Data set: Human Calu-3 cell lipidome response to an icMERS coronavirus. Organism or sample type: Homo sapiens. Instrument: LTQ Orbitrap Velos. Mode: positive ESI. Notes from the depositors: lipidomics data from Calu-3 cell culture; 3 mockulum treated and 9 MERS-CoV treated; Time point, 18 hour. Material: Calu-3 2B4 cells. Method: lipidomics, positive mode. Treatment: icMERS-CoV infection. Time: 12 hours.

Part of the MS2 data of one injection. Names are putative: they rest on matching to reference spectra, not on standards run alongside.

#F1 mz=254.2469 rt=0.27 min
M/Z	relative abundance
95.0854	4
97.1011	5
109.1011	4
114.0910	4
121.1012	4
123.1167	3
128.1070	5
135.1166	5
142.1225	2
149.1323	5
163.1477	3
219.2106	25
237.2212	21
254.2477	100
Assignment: Likely formula C16H31NO ([M+H]+, ion C16H32NO+). Class: Fatty Acyls. (p = 0.91).
Peak formulas, by exact mass: 95.0854 C7H11+; 97.1011 C7H13+; 109.1011 C8H13+; 114.0910 C6H12NO+; 121.1012 C9H13+; 123.1167 C9H15+; 128.1070 C7H14NO+; 135.1166 C10H15+; 142.1225 C8H16NO+; 219.2106 C16H27+ loss of H2O + NH3; 237.2212 C16H29O+ loss of NH3; 254.2477 C16H32NO+ (precursor)

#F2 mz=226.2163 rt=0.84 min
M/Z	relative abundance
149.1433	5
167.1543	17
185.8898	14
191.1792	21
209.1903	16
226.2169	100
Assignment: The ion is C14H28NO+. (p = 0.96).
Peak formulas, by exact mass: 191.1792 C14H23+ loss of H2O + NH3; 209.1903 C14H25O+ loss of NH3; 226.2169 C14H28NO+ (precursor)

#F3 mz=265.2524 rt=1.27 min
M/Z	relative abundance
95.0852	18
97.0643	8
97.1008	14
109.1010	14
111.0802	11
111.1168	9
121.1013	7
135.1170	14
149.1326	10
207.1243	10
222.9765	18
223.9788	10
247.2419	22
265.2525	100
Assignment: The ion is C18H33O+. Class: Fatty Acyls. (p = 1.00).
Peak formulas, by exact mass: 95.0852 C7H11+; 97.0643 C6H9O+; 97.1008 C7H13+; 109.1010 C8H13+; 111.0802 C7H11O+; 111.1168 C8H15+; 121.1013 C9H13+; 135.1170 C10H15+; 149.1326 C11H17+; 247.2419 C18H31+ loss of H2O; 265.2525 C18H33O+ (precursor)

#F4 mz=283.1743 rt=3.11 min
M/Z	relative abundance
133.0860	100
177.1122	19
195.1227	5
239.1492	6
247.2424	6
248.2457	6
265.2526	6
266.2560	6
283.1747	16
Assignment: Best structure, with high confidence: Hexaethylene glycol, OCCOCCOCCOCCOCCOCCO (C12H26O7, [M+H]+). Class: Organooxygen compounds. (p = 0.93).
Peak formulas, by exact mass: 133.0860 C6H13O3+; 177.1122 C8H17O4+; 195.1227 C8H19O5+ loss of C4H8O2; 239.1492 C10H23O6+ loss of C2H4O; 283.1747 C12H27O7+ (precursor)
Chance of each structure for C12H26O7 [M+H]+: 93% Hexaethylene glycol, OCCOCCOCCOCCOCCOCCO; 7% not listed

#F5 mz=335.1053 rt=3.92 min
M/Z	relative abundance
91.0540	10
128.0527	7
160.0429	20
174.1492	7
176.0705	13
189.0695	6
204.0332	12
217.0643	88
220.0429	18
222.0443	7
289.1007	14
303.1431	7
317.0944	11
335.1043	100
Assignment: Tentative: Penicillin G (C16H18N2O4S, [M+H]+), CC1(C)SC2C(N=C(O)Cc3ccccc3)C(=O)N2C1C(=O)O, or a close isomer. (Organic acids and derivatives > Carboxylic acids and derivatives).
Peak formulas, by exact mass: 91.0540 C7H7+; 128.0527 C6H10NS+; 160.0429 C6H10NO2S+; 176.0705 C10H10NO2+; 217.0643 C8H13N2O3S+; 220.0429 C11H10NO2S+; 289.1007 C15H17N2O2S+ loss of CH2O2; 317.0944 C16H17N2O3S+ loss of H2O; 335.1043 C16H19N2O4S+ (precursor)

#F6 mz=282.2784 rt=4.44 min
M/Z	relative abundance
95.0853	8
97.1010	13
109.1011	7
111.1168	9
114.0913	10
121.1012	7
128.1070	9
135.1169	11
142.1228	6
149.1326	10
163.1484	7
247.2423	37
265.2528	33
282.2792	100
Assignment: [M+H]+ of FA 18:1 amide, C18H35NO; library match, given at the level the spectrum supports. Belongs to fatty acid amide.
Peak formulas, by exact mass: 95.0853 C7H11+; 97.1010 C7H13+; 109.1011 C8H13+; 111.1168 C8H15+; 114.0913 C6H12NO+; 121.1012 C9H13+; 128.1070 C7H14NO+; 135.1169 C10H15+; 142.1228 C8H16NO+; 149.1326 C11H17+; 247.2423 C18H31+ loss of H2O + NH3; 265.2528 C18H33O+ loss of NH3; 282.2792 C18H36NO+ (precursor)

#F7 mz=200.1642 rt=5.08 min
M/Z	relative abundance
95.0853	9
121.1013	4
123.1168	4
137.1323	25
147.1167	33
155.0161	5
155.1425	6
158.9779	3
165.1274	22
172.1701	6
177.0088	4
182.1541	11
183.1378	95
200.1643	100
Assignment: The ion is C11H22NO2+. (p = 0.97).
Peak formulas, by exact mass: 95.0853 C7H11+; 121.1013 C9H13+ loss of C2H9NO2; 123.1168 C9H15+ loss of C2H7NO2; 137.1323 C10H17+ loss of CH5NO2; 147.1167 C11H15+ loss of 2 H2O + NH3; 155.1425 C10H19O+ loss of CH3NO; 165.1274 C11H17O+ loss of H2O + NH3; 172.1701 C10H22NO+ loss of CO; 182.1541 C11H20NO+ loss of H2O; 183.1378 C11H19O2+ loss of NH3; 200.1643 C11H22NO2+ (precursor)

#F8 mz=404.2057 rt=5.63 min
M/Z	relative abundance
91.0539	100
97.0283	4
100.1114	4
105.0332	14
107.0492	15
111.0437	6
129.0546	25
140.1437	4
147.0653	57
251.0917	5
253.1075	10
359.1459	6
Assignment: The ion is C22H30NO6+. (p = 0.94).
Peak formulas, by exact mass: 91.0539 C7H7+; 105.0332 C7H5O+; 107.0492 C7H7O+; 111.0437 C6H7O2+; 129.0546 C6H9O3+; 147.0653 C6H11O4+; 251.0917 C13H15O5+; 253.1075 C13H17O5+

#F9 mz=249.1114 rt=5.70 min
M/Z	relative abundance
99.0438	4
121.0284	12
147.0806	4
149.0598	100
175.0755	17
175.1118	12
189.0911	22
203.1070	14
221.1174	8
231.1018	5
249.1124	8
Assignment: The ion is C14H17O4+. (p = 1.00).
Peak formulas, by exact mass: 99.0438 C5H7O2+; 121.0284 C7H5O2+; 149.0598 C9H9O2+; 175.0755 C11H11O2+ loss of C3H6O2; 175.1118 C12H15O+ loss of C2H2O3; 189.0911 C12H13O2+ loss of C2H4O2; 203.1070 C13H15O2+ loss of CH2O2; 221.1174 C13H17O3+ loss of CO; 231.1018 C14H15O3+ loss of H2O; 249.1124 C14H17O4+ (precursor)

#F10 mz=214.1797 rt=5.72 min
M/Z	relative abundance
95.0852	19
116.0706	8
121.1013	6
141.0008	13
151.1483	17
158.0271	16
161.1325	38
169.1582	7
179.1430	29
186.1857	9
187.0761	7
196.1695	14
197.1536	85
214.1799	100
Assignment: The ion is C12H24NO2+. (p = 0.99).
Peak formulas, by exact mass: 95.0852 C7H11+; 116.0706 C5H10NO2+ loss of C7H14; 121.1013 C9H13+ loss of C3H11NO2; 151.1483 C11H19+ loss of CH5NO2; 161.1325 C12H17+ loss of 2 H2O + NH3; 169.1582 C11H21O+ loss of CH3NO; 179.1430 C12H19O+ loss of H2O + NH3; 186.1857 C11H24NO+ loss of CO; 196.1695 C12H22NO+ loss of H2O; 197.1536 C12H21O2+ loss of NH3; 214.1799 C12H24NO2+ (precursor)

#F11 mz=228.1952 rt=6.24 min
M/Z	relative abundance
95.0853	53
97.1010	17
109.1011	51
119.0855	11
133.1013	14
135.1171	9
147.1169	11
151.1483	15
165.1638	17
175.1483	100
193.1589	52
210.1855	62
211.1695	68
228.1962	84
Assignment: The ion is C13H26NO2+. Class: Fatty Acyls. (p = 1.00).
Peak formulas, by exact mass: 95.0853 C7H11+; 97.1010 C7H13+; 109.1011 C8H13+; 119.0855 C9H11+; 133.1013 C10H13+ loss of C3H13NO2; 135.1171 C10H15+ loss of C3H11NO2; 147.1169 C11H15+ loss of C2H11NO2; 151.1483 C11H19+ loss of C2H7NO2; 165.1638 C12H21+ loss of CH5NO2; 175.1483 C13H19+ loss of 2 H2O + NH3; 193.1589 C13H21O+ loss of H2O + NH3; 210.1855 C13H24NO+ loss of H2O; 211.1695 C13H23O2+ loss of NH3; 228.1962 C13H26NO2+ (precursor)

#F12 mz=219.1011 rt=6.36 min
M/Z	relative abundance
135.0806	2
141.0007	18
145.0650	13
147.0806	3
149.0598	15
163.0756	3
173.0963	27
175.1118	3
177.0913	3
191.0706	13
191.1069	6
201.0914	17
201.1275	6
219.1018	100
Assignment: The ion is C13H15O3+. (p = 1.00).
Peak formulas, by exact mass: 135.0806 C9H11O+ loss of C4H4O2; 145.0650 C10H9O+ loss of C3H6O2; 147.0806 C10H11O+ loss of C3H4O2; 149.0598 C9H9O2+ loss of C4H6O; 163.0756 C10H11O2+ loss of C3H4O; 173.0963 C12H13O+ loss of CH2O2; 175.1118 C12H15O+ loss of CO2; 177.0913 C11H13O2+ loss of C2H2O; 191.0706 C11H11O3+ loss of C2H4; 191.1069 C12H15O2+ loss of CO; 201.0914 C13H13O2+ loss of H2O; 219.1018 C13H15O3+ (precursor)

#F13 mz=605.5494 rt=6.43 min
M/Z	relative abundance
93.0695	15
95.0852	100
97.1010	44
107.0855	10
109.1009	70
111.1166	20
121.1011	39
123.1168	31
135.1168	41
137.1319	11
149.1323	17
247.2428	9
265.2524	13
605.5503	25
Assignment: The ion is C39H73O4+. Class: Glycerolipids. (p = 1.00).
Peak formulas, by exact mass: 93.0695 C7H9+; 95.0852 C7H11+; 97.1010 C7H13+; 107.0855 C8H11+; 109.1009 C8H13+; 111.1166 C8H15+; 121.1011 C9H13+; 123.1168 C9H15+; 135.1168 C10H15+; 137.1319 C10H17+; 149.1323 C11H17+; 247.2428 C18H31+; 265.2524 C18H33O+; 605.5503 C39H73O4+ (precursor)

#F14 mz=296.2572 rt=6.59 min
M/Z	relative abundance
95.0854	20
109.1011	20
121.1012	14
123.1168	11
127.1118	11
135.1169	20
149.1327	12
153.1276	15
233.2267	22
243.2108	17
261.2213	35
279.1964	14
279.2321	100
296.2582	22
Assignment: The ion is C18H34NO2+. (p = 0.99).
Peak formulas, by exact mass: 95.0854 C7H11+; 109.1011 C8H13+; 121.1012 C9H13+; 123.1168 C9H15+; 127.1118 C8H15O+; 135.1169 C10H15+; 149.1327 C11H17+; 153.1276 C10H17O+; 233.2267 C17H29+ loss of CH5NO2; 243.2108 C18H27+ loss of 2 H2O + NH3; 261.2213 C18H29O+ loss of H2O + NH3; 279.2321 C18H31O2+ loss of NH3; 296.2582 C18H34NO2+ (precursor)

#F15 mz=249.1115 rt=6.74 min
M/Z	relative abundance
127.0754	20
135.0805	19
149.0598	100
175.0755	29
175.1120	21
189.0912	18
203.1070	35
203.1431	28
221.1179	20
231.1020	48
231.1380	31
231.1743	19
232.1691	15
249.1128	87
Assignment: The ion is C14H17O4+. (p = 1.00).
Peak formulas, by exact mass: 127.0754 C7H11O2+; 135.0805 C9H11O+; 149.0598 C9H9O2+; 175.0755 C11H11O2+ loss of C3H6O2; 175.1120 C12H15O+ loss of C2H2O3; 189.0912 C12H13O2+ loss of C2H4O2; 203.1070 C13H15O2+ loss of CH2O2; 221.1179 C13H17O3+ loss of CO; 231.1020 C14H15O3+ loss of H2O; 249.1128 C14H17O4+ (precursor)

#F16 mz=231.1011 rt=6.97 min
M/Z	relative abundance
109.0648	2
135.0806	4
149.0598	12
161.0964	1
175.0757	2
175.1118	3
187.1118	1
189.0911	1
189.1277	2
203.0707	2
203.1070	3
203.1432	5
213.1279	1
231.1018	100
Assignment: The ion is C14H15O3+. (p = 1.00).
Peak formulas, by exact mass: 109.0648 C7H9O+; 135.0806 C9H11O+ loss of C5H4O2; 149.0598 C9H9O2+ loss of C5H6O; 161.0964 C11H13O+ loss of C3H2O2; 175.0757 C11H11O2+ loss of C3H4O; 175.1118 C12H15O+ loss of C2O2; 187.1118 C13H15O+ loss of CO2; 189.0911 C12H13O2+ loss of C2H2O; 203.0707 C12H11O3+ loss of C2H4; 203.1070 C13H15O2+ loss of CO; 231.1018 C14H15O3+ (precursor)

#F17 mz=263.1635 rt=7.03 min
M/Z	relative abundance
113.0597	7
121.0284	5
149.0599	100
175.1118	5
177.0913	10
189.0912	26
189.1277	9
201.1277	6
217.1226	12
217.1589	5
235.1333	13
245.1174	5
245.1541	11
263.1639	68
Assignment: Likely formula C16H22O3 ([M+H]+, ion C16H23O3+). (p = 0.88).
Peak formulas, by exact mass: 113.0597 C6H9O2+; 121.0284 C7H5O2+; 149.0599 C9H9O2+; 175.1118 C12H15O+ loss of C4H8O2; 177.0913 C11H13O2+ loss of C5H10O; 189.0912 C12H13O2+ loss of C4H10O; 189.1277 C13H17O+ loss of C3H6O2; 201.1277 C14H17O+ loss of C2H6O2; 217.1226 C14H17O2+ loss of C2H6O; 217.1589 C15H21O+ loss of CH2O2; 235.1333 C14H19O3+ loss of C2H4; 245.1541 C16H21O2+ loss of H2O; 263.1639 C16H23O3+ (precursor)

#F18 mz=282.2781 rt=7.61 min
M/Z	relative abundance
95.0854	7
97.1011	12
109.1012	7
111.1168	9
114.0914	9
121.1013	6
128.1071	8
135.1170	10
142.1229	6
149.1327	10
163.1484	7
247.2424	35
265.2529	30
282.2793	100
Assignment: C18H35NO, seen as [M+H]+: FA 18:1 amide. Belongs to fatty acid amide.
Peak formulas, by exact mass: 95.0854 C7H11+; 97.1011 C7H13+; 109.1012 C8H13+; 111.1168 C8H15+; 114.0914 C6H12NO+; 121.1013 C9H13+; 128.1071 C7H14NO+; 135.1170 C10H15+; 142.1229 C8H16NO+; 149.1327 C11H17+; 247.2424 C18H31+ loss of H2O + NH3; 265.2529 C18H33O+ loss of NH3; 282.2793 C18H36NO+ (precursor)

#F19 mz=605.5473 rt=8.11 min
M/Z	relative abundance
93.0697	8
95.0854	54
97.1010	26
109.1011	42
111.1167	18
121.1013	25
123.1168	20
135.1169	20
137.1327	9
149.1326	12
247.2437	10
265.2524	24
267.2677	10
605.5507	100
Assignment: Likely formula C39H74O5 ([M+H-H2O]+, ion C39H73O4+). Class: Glycerolipids. (p = 0.94).
Peak formulas, by exact mass: 93.0697 C7H9+; 95.0854 C7H11+; 97.1010 C7H13+; 109.1011 C8H13+; 111.1167 C8H15+; 121.1013 C9H13+; 123.1168 C9H15+; 135.1169 C10H15+; 137.1327 C10H17+; 149.1326 C11H17+; 265.2524 C18H33O+; 267.2677 C18H35O+; 605.5507 C39H73O4+ (precursor)

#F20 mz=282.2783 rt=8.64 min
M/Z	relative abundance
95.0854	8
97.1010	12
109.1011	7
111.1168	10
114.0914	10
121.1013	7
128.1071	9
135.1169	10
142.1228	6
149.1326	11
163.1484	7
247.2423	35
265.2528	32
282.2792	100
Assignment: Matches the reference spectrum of FA 18:1 amide: C18H35NO, ion [M+H]+. (fatty acid amide).
Peak formulas, by exact mass: 95.0854 C7H11+; 97.1010 C7H13+; 109.1011 C8H13+; 111.1168 C8H15+; 114.0914 C6H12NO+; 121.1013 C9H13+; 128.1071 C7H14NO+; 135.1169 C10H15+; 142.1228 C8H16NO+; 149.1326 C11H17+; 247.2423 C18H31+ loss of H2O + NH3; 265.2528 C18H33O+ loss of NH3; 282.2792 C18H36NO+ (precursor)

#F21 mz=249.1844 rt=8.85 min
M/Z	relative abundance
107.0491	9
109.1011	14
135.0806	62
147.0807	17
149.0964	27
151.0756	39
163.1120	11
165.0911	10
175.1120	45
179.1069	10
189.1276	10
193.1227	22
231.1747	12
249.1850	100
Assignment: The ion is C16H25O2+. (p = 1.00).
Peak formulas, by exact mass: 107.0491 C7H7O+; 109.1011 C8H13+; 135.0806 C9H11O+; 147.0807 C10H11O+; 149.0964 C10H13O+; 151.0756 C9H11O2+ loss of C7H14; 163.1120 C11H15O+ loss of C5H10O; 165.0911 C10H13O2+ loss of C6H12; 175.1120 C12H15O+ loss of C4H10O; 179.1069 C11H15O2+ loss of C5H10; 189.1276 C13H17O+ loss of C3H8O; 193.1227 C12H17O2+ loss of C4H8; 231.1747 C16H23O+ loss of H2O; 249.1850 C16H25O2+ (precursor)

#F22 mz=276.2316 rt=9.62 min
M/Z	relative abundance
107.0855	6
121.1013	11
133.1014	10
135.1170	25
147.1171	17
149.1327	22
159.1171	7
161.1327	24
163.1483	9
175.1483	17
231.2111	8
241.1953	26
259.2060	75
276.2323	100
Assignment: The ion is C18H30NO+. (p = 0.98).
Peak formulas, by exact mass: 107.0855 C8H11+; 121.1013 C9H13+; 133.1014 C10H13+; 135.1170 C10H15+; 147.1171 C11H15+; 149.1327 C11H17+; 159.1171 C12H15+; 161.1327 C12H17+; 163.1483 C12H19+; 175.1483 C13H19+; 231.2111 C17H27+ loss of CH3NO; 241.1953 C18H25+ loss of H2O + NH3; 259.2060 C18H27O+ loss of NH3; 276.2323 C18H30NO+ (precursor)

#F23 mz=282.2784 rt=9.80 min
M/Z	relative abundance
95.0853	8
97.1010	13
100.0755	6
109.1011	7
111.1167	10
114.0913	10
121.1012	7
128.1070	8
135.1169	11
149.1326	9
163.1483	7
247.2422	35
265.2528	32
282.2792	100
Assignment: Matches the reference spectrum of FA 18:1 amide: C18H35NO, ion [M+H]+. Class: fatty acid amide.
Peak formulas, by exact mass: 95.0853 C7H11+; 97.1010 C7H13+; 100.0755 C5H10NO+; 109.1011 C8H13+; 111.1167 C8H15+; 114.0913 C6H12NO+; 121.1012 C9H13+; 128.1070 C7H14NO+; 135.1169 C10H15+; 149.1326 C11H17+; 247.2422 C18H31+ loss of H2O + NH3; 265.2528 C18H33O+ loss of NH3; 282.2792 C18H36NO+ (precursor)

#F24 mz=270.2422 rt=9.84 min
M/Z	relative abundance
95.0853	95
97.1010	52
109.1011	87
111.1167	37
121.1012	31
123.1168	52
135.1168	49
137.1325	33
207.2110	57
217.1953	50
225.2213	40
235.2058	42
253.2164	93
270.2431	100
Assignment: The ion is C16H32NO2+. (p = 0.99).
Peak formulas, by exact mass: 95.0853 C7H11+; 97.1010 C7H13+; 109.1011 C8H13+; 111.1167 C8H15+; 121.1012 C9H13+; 123.1168 C9H15+; 135.1168 C10H15+; 137.1325 C10H17+; 207.2110 C15H27+ loss of CH5NO2; 217.1953 C16H25+ loss of 2 H2O + NH3; 225.2213 C15H29O+ loss of CH3NO; 235.2058 C16H27O+ loss of H2O + NH3; 253.2164 C16H29O2+ loss of NH3; 270.2431 C16H32NO2+ (precursor)

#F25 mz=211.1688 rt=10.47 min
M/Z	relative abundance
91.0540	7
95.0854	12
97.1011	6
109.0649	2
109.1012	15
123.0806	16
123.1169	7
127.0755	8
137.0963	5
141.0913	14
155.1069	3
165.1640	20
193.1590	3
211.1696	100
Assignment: Likely formula C13H22O2 ([M+H]+, ion C13H23O2+). (p = 0.97).
Peak formulas, by exact mass: 91.0540 C7H7+; 95.0854 C7H11+; 97.1011 C7H13+; 109.0649 C7H9O+; 109.1012 C8H13+; 123.0806 C8H11O+ loss of C5H12O; 123.1169 C9H15+ loss of C4H8O2; 127.0755 C7H11O2+ loss of C6H12; 137.0963 C9H13O+ loss of C4H10O; 141.0913 C8H13O2+ loss of C5H10; 155.1069 C9H15O2+ loss of C4H8; 165.1640 C12H21+ loss of CH2O2; 193.1590 C13H21O+ loss of H2O; 211.1696 C13H23O2+ (precursor)
Chance of each structure for C13H22O2 [M+H]+: 18% 2-heptyl-3,4-dimethyl-2H-furan-5-one, CCCCCCCC1OC(=O)C(C)=C1C; 7% 5-methyl-3-(5-methylheptyl)furan-2(5H)-one, CCC(C)CCCCC1=CC(C)OC1=O; 75% not listed

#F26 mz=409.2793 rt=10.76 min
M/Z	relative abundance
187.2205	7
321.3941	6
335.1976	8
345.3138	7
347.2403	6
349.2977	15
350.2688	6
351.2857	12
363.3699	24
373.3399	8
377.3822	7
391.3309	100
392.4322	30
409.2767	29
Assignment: No confident match or formula.

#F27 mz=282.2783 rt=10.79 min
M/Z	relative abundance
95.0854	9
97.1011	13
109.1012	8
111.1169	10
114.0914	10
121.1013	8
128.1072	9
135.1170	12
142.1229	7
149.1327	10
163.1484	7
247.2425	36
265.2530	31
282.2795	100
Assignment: Lipid FA 18:1 amide (C18H35NO, [M+H]+), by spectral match. Belongs to fatty acid amide.
Peak formulas, by exact mass: 95.0854 C7H11+; 97.1011 C7H13+; 109.1012 C8H13+; 111.1169 C8H15+; 114.0914 C6H12NO+; 121.1013 C9H13+; 128.1072 C7H14NO+; 135.1170 C10H15+; 142.1229 C8H16NO+; 149.1327 C11H17+; 247.2425 C18H31+ loss of H2O + NH3; 265.2530 C18H33O+ loss of NH3; 282.2795 C18H36NO+ (precursor)

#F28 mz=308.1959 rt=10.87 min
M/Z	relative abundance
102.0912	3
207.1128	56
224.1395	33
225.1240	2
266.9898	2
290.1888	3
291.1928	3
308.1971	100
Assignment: Likely formula C16H25N3O3 ([M+H]+, ion C16H26N3O3+). (p = 0.98).
Peak formulas, by exact mass: 102.0912 C5H12NO+; 207.1128 C11H15N2O2+; 224.1395 C11H18N3O2+ loss of C5H8O; 308.1971 C16H26N3O3+ (precursor)

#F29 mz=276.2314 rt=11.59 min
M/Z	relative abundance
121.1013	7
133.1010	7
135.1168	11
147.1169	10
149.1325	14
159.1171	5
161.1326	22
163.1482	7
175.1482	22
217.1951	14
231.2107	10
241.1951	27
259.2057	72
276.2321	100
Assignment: The ion is C18H30NO+. (p = 0.98).
Peak formulas, by exact mass: 121.1013 C9H13+; 133.1010 C10H13+; 135.1168 C10H15+; 147.1169 C11H15+; 149.1325 C11H17+; 159.1171 C12H15+; 161.1326 C12H17+; 163.1482 C12H19+; 175.1482 C13H19+; 217.1951 C16H25+ loss of C2H5NO; 231.2107 C17H27+ loss of CH3NO; 241.1951 C18H25+ loss of H2O + NH3; 259.2057 C18H27O+ loss of NH3; 276.2321 C18H30NO+ (precursor)

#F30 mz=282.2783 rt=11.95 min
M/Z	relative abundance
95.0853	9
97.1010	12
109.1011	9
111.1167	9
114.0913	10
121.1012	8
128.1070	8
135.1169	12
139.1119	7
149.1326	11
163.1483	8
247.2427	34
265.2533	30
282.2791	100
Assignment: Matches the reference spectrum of FA 18:1 amide: C18H35NO, ion [M+H]+. Belongs to fatty acid amide.
Peak formulas, by exact mass: 95.0853 C7H11+; 97.1010 C7H13+; 109.1011 C8H13+; 111.1167 C8H15+; 114.0913 C6H12NO+; 121.1012 C9H13+; 128.1070 C7H14NO+; 135.1169 C10H15+; 139.1119 C9H15O+; 149.1326 C11H17+; 247.2427 C18H31+ loss of H2O + NH3; 265.2533 C18H33O+ loss of NH3; 282.2791 C18H36NO+ (precursor)

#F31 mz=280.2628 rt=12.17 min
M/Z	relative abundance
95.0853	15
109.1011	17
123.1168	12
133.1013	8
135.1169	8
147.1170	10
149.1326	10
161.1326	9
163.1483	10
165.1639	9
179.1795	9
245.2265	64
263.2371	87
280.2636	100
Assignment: The ion is C18H34NO+. (p = 1.00).
Peak formulas, by exact mass: 95.0853 C7H11+; 109.1011 C8H13+; 123.1168 C9H15+; 133.1013 C10H13+; 135.1169 C10H15+; 147.1170 C11H15+; 149.1326 C11H17+; 163.1483 C12H19+; 165.1639 C12H21+; 179.1795 C13H23+; 245.2265 C18H29+ loss of H2O + NH3; 263.2371 C18H31O+ loss of NH3; 280.2636 C18H34NO+ (precursor)

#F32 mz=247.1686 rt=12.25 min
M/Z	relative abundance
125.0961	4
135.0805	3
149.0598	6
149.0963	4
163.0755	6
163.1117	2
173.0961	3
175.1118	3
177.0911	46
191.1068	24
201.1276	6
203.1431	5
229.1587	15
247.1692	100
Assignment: The ion is C16H23O2+. (p = 1.00).
Peak formulas, by exact mass: 125.0961 C8H13O+; 135.0805 C9H11O+; 149.0598 C9H9O2+ loss of C7H14; 149.0963 C10H13O+ loss of C6H10O; 163.0755 C10H11O2+ loss of C6H12; 163.1117 C11H15O+ loss of C5H8O; 173.0961 C12H13O+ loss of C4H10O; 175.1118 C12H15O+ loss of C4H8O; 177.0911 C11H13O2+ loss of C5H10; 191.1068 C12H15O2+ loss of C4H8; 201.1276 C14H17O+ loss of C2H6O; 203.1431 C14H19O+ loss of C2H4O; 229.1587 C16H21O+ loss of H2O; 247.1692 C16H23O2+ (precursor)
Chance of each structure for C16H22O2 [M+H]+: 10% 3-(4-ethoxyphenyl)-2,2-diethylcyclobutan-1-one, CCOc1ccc(C2CC(=O)C2(CC)CC)cc1; 90% not listed

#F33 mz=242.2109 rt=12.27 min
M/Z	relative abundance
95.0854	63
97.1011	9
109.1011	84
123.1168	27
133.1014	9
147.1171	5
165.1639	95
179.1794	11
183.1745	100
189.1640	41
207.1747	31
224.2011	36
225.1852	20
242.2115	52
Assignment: The ion is C14H28NO2+. (p = 1.00).
Peak formulas, by exact mass: 95.0854 C7H11+; 97.1011 C7H13+; 109.1011 C8H13+; 123.1168 C9H15+; 133.1014 C10H13+; 147.1171 C11H15+ loss of C3H13NO2; 165.1639 C12H21+ loss of C2H7NO2; 179.1794 C13H23+ loss of CH5NO2; 183.1745 C12H23O+ loss of C2H5NO; 189.1640 C14H21+ loss of 2 H2O + NH3; 207.1747 C14H23O+ loss of H2O + NH3; 224.2011 C14H26NO+ loss of H2O; 225.1852 C14H25O2+ loss of NH3; 242.2115 C14H28NO2+ (precursor)
